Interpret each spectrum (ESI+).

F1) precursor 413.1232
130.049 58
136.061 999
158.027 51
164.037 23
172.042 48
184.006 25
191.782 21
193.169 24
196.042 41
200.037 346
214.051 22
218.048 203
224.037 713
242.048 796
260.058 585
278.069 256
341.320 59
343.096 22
Ion C15H21N6O6S+, likely [M+H]+ of C15H20N6O6S; structure open. Likely class: 5'-deoxyribonucleosides. Estimated probability 0.98. Retention time: 1.8 min.
Chance of each structure for C15H20N6O6S [M+H]+: CC(=O)NC(CSCC1OC(n2cnc3c(N)ncnc32)C(O)C1O)C(=O)O (in silico), p=0.19; something else, p=0.81

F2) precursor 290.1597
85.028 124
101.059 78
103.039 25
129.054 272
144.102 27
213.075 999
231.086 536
Composition C13H24NO6+; not identified further. Likely class: Fatty Acyls. Estimated probability 1.00. Retention time: 2.5 min.

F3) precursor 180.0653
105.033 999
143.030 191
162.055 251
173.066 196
Ion C9H10NO3+, likely [M+H]+ of C9H9NO3; structure open. Estimated probability 0.98. Retention time: 1.2 min.
Chance of each structure for C9H9NO3 [M+H]+: Hippuric acid, O=C(O)CNC(=O)c1ccccc1, p=0.48; O=C(O)CNC=C1C=CC=CC1=O, p=0.03; C=NC1=CC(O)C(C=CC(=O)O)=C1 (in silico), p=0.03; something else, p=0.46

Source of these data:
Organism: Homo sapiens
Mass spectrometer: LTQ Orbitrap
Treatment: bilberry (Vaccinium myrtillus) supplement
Material: urine
Method: positive ionization, DDA, LTQ Orbitrap
Time: 360 min
Data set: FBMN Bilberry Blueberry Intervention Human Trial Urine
